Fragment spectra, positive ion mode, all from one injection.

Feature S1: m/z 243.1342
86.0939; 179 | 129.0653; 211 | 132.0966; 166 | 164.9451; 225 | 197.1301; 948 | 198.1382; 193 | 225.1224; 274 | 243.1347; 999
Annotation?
C11H19N2O4+; most likely C11H18N2O4 as [M+H]+. No structure assigned. Confidence 0.80. tR 2.3 min.
Peak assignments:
  129.0653 C5H9N2O2+
  197.1301 C10H17N2O2+
  225.1224 C11H17N2O3+
  243.1347 precursor
Ranked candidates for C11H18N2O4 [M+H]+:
  3-(5-butan-2-yl-3,6-dioxopiperazin-2-yl)propanoic acid, CCC(C)C1NC(=O)C(CCC(=O)O)NC1=O, p=0.07
  PyroglutamylIsoleucine, CCC(C)C(NC(=O)C1CCC(=O)N1)C(=O)O, p=0.06
  Pyroglutamylleucine, CC(C)CC(NC(=O)C1CCC(=O)N1)C(=O)O, p=0.05
  not listed, p=0.82

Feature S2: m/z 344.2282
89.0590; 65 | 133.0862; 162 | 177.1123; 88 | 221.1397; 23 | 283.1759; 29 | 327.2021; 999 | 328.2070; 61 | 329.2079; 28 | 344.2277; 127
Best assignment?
Best structure, with high confidence: heptaethylene glycol, OCCOCCOCCOCCOCCOCCOCCO (C14H30O8, [M+NH4]+). Confidence 0.97. tR 2.2 min.
Peak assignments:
  89.0590 C4H9O2+
  133.0862 C6H13O3+
  177.1123 C8H17O4+
  327.2021 C14H31O8+
  344.2277 precursor
Ranked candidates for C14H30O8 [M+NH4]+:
  heptaethylene glycol, OCCOCCOCCOCCOCCOCCOCCO, p=0.97
  not listed, p=0.03

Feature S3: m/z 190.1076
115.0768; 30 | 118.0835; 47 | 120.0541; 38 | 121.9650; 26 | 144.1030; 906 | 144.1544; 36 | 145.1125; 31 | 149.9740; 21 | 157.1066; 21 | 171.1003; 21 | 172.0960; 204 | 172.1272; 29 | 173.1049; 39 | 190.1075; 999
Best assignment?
The ion is C8H16NO4+. Confidence 1.00. tR 2.1 min.
Peak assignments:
  144.1030 C7H14NO2+
  172.0960 C8H14NO3+
  190.1075 precursor

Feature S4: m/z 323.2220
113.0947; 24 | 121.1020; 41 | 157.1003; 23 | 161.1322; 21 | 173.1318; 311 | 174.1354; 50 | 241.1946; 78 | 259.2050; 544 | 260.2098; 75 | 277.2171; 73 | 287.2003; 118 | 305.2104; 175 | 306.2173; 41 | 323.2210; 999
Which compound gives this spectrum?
Tentative composition C19H31O4+. Confidence 0.79. tR 4.8 min.
Peak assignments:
  113.0947 C7H13O+
  121.1020 C9H13+
  157.1003 C12H13+
  173.1318 C13H17+
  241.1946 C18H25+
  259.2050 C18H27O+
  277.2171 C18H29O2+
  287.2003 C19H27O2+
  305.2104 C19H29O3+
  323.2210 precursor

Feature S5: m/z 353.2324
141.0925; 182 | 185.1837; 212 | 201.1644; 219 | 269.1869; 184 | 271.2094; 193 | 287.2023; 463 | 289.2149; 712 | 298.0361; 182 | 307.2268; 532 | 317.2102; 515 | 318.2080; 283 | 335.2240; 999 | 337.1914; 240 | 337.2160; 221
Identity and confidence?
The ion is C20H33O5+. Confidence 0.98. tR 4.5 min.
Peak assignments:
  141.0925 C8H13O2+
  201.1644 C15H21+
  269.1869 C19H25O+
  287.2023 C19H27O2+
  289.2149 C19H29O2+
  307.2268 C19H31O3+
  317.2102 C20H29O3+
  335.2240 C20H31O4+

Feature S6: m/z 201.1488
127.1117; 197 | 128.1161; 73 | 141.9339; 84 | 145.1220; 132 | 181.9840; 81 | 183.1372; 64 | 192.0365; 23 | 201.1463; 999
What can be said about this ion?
C11H21O3+; most likely C11H20O3 as [M+H]+. No structure assigned. Confidence 0.95. tR 4.1 min.
Peak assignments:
  127.1117 C8H15O+
  145.1220 C8H17O2+
  183.1372 C11H19O2+
  201.1463 precursor

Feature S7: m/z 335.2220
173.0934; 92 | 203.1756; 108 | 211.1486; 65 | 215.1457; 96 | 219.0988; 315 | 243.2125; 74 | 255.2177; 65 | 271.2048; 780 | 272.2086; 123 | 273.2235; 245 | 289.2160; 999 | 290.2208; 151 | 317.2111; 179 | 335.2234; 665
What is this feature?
The ion is C20H31O4+. Confidence 1.00. tR 4.7 min.
Peak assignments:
  219.0988 C13H15O3+
  243.2125 C18H27+
  271.2048 C19H27O+
  273.2235 C19H29O+
  289.2160 C19H29O2+
  317.2111 C20H29O3+
  335.2234 precursor

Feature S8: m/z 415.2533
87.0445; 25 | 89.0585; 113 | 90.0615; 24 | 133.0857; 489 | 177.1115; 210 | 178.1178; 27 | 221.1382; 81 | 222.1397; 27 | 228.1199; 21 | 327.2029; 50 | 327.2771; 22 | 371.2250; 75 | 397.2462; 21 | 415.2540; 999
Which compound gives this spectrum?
[M+H]+ of Nonaethylene glycol (C18H38O10); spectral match. OCCOCCOCCOCCOCCOCCOCCOCCOCCO. tR 2.6 min.
Peak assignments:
  87.0445 C4H7O2+
  89.0585 C4H9O2+
  133.0857 C6H13O3+
  177.1115 C8H17O4+
  221.1382 C10H21O5+
  327.2029 C14H31O8+
  371.2250 C16H35O9+
  397.2462 C18H37O9+
  415.2540 precursor

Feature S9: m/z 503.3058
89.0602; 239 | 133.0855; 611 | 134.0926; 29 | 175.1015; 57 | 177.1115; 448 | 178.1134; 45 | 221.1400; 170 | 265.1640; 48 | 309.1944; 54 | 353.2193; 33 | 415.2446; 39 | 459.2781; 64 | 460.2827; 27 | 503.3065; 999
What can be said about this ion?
Tentative: undecaethylene glycol (C22H46O12, [M+H]+), OCCOCCOCCOCCOCCOCCOCCOCCOCCOCCOCCO, or a close isomer. tR 2.8 min.
Peak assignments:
  89.0602 C4H9O2+
  133.0855 C6H13O3+
  177.1115 C8H17O4+
  221.1400 C10H21O5+
  265.1640 C12H25O6+
  503.3065 precursor

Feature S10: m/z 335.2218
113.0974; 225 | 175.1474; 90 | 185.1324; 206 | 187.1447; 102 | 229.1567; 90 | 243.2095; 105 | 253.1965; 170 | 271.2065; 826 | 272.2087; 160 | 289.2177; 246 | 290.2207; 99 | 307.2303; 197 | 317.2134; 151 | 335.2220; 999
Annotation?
The ion is C20H31O4+. Confidence 1.00. tR 4.9 min.
Peak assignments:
  113.0974 C7H13O+
  175.1474 C13H19+
  185.1324 C14H17+
  229.1567 C16H21O+
  243.2095 C18H27+
  253.1965 C19H25+
  271.2065 C19H27O+
  289.2177 C19H29O2+
  317.2134 C20H29O3+
  335.2220 precursor

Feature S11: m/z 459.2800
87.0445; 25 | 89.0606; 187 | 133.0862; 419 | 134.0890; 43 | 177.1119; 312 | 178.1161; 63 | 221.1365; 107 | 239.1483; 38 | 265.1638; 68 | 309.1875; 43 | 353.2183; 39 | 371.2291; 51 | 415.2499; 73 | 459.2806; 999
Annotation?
decaethylene glycol, C20H42O11, [M+H]+, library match (level 2). SMILES C(COCCOCCOCCOCCO)OCCOCCOCCOCCOCCO Isomers are not excluded. tR 2.7 min.
Peak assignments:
  87.0445 C4H7O2+
  89.0606 C4H9O2+
  133.0862 C6H13O3+
  177.1119 C8H17O4+
  221.1365 C10H21O5+
  239.1483 C10H23O6+
  265.1638 C12H25O6+
  309.1875 C14H29O7+
  353.2183 C16H33O8+
  371.2291 C16H35O9+
  415.2499 C18H39O10+
  459.2806 precursor

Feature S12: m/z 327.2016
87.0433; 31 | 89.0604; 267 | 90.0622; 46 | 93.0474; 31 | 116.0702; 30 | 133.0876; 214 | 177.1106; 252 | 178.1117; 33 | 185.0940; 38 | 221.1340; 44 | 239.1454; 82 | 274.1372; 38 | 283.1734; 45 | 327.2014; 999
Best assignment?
Best structure, with high confidence: heptaethylene glycol, OCCOCCOCCOCCOCCOCCOCCO (C14H30O8, [M+H]+). Confidence 0.93. tR 2.2 min.
Peak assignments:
  87.0433 C4H7O2+
  89.0604 C4H9O2+
  133.0876 C6H13O3+
  177.1106 C8H17O4+
  283.1734 C12H27O7+
  327.2014 precursor
Ranked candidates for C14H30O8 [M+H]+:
  heptaethylene glycol, OCCOCCOCCOCCOCCOCCOCCO, p=0.93
  not listed, p=0.07

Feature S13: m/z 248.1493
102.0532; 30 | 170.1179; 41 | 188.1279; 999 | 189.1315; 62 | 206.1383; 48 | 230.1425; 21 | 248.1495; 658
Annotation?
C11H22NO5+; most likely C11H21NO5 as [M+H]+. No structure assigned. Confidence 0.96. tR 2.4 min.
Peak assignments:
  170.1179 C9H16NO2+
  188.1279 C9H18NO3+
  206.1383 C9H20NO4+
  248.1495 precursor
Ranked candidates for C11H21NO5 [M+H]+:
  3-[(2,4-dihydroxy-3,3-dimethylbutanoyl)amino]propyl acetate, CC(=O)OCCCNC(=O)C(O)C(C)(C)CO, p=0.16
  CC(=O)OCC(C)(C)C(O)C(=O)NCCCO (in silico), p=0.04
  not listed, p=0.80

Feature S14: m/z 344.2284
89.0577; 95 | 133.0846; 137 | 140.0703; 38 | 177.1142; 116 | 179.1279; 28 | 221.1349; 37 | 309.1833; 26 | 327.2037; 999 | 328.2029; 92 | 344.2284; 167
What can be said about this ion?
Best structure, with high confidence: heptaethylene glycol, OCCOCCOCCOCCOCCOCCOCCO (C14H30O8, [M+NH4]+). Confidence 0.95. tR 2.2 min.
Peak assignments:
  89.0577 C4H9O2+
  133.0846 C6H13O3+
  327.2037 C14H31O8+
  344.2284 precursor
Ranked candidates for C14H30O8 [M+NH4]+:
  heptaethylene glycol, OCCOCCOCCOCCOCCOCCOCCO, p=0.95
  not listed, p=0.05

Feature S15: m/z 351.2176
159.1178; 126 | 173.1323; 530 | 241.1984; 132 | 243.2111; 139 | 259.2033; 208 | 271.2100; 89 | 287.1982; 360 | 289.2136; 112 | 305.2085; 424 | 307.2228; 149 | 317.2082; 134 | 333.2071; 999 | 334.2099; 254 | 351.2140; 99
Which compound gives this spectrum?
The ion is C20H31O5+. Confidence 0.99. tR 4.6 min.
Peak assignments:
  159.1178 C12H15+
  173.1323 C13H17+
  243.2111 C18H27+
  259.2033 C18H27O+
  287.1982 C19H27O2+
  289.2136 C19H29O2+
  305.2085 C19H29O3+
  307.2228 C19H31O3+
  333.2071 C20H29O4+
  351.2140 precursor

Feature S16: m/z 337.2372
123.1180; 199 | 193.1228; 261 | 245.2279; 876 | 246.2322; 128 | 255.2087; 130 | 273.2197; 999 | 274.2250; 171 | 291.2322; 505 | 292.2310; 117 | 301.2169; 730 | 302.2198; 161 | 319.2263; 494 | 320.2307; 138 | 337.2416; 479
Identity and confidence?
C20H33O4+; most likely C20H32O4 as [M+H]+. No structure assigned. Confidence 0.97. tR 4.8 min.
Peak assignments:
  123.1180 C9H15+
  193.1228 C12H17O2+
  245.2279 C18H29+
  255.2087 C19H27+
  273.2197 C19H29O+
  291.2322 C19H31O2+
  301.2169 C20H29O2+
  319.2263 C20H31O3+

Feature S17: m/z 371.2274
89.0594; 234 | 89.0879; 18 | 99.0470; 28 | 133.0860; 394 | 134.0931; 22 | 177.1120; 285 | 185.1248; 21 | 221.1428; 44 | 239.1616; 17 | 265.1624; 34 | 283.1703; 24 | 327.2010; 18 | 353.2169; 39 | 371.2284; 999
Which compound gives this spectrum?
The ion is C16H35O9+. Likely class: Organooxygen compounds. Confidence 1.00. tR 2.5 min.
Peak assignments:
  89.0594 C4H9O2+
  133.0860 C6H13O3+
  177.1120 C8H17O4+
  239.1616 C14H23O3+
  265.1624 C12H25O6+
  327.2010 C14H31O8+
  353.2169 C16H33O8+
  371.2284 precursor

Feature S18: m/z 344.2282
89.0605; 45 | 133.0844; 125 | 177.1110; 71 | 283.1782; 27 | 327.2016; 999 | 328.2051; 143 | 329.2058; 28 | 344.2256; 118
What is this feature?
Best structure, with high confidence: heptaethylene glycol, OCCOCCOCCOCCOCCOCCOCCO (C14H30O8, [M+NH4]+). Confidence 0.97. tR 2.3 min.
Peak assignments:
  89.0605 C4H9O2+
  133.0844 C6H13O3+
  177.1110 C8H17O4+
  327.2016 C14H31O8+
  344.2256 precursor
Ranked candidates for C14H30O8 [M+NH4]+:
  heptaethylene glycol, OCCOCCOCCOCCOCCOCCOCCO, p=0.97
  not listed, p=0.03

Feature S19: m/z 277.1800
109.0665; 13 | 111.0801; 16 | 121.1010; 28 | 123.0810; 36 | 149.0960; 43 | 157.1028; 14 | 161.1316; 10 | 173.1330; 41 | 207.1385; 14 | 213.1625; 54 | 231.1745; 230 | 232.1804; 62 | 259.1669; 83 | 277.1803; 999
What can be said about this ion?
The ion is C17H25O3+. Confidence 1.00. tR 4.3 min.
Peak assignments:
  109.0665 C7H9O+
  111.0801 C7H11O+
  121.1010 C9H13+
  123.0810 C8H11O+
  149.0960 C10H13O+
  157.1028 C12H13+
  161.1316 C12H17+
  173.1330 C13H17+
  207.1385 C13H19O2+
  213.1625 C16H21+
  231.1745 C16H23O+
  259.1669 C17H23O2+
  277.1803 precursor

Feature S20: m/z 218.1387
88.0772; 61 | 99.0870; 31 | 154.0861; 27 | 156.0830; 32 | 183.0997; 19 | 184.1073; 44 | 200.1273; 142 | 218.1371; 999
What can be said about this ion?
Tentative composition C10H20NO4+. Confidence 0.85. tR 2.0 min.
Peak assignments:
  88.0772 C4H10NO+
  154.0861 C8H12NO2+
  183.0997 C10H15O3+
  200.1273 C10H18NO3+
  218.1371 precursor

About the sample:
Organism: Homo sapiens
Acquired on: maXis
Preparation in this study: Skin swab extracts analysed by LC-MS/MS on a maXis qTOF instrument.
Material: skin swab extract
Data set: skin swabs
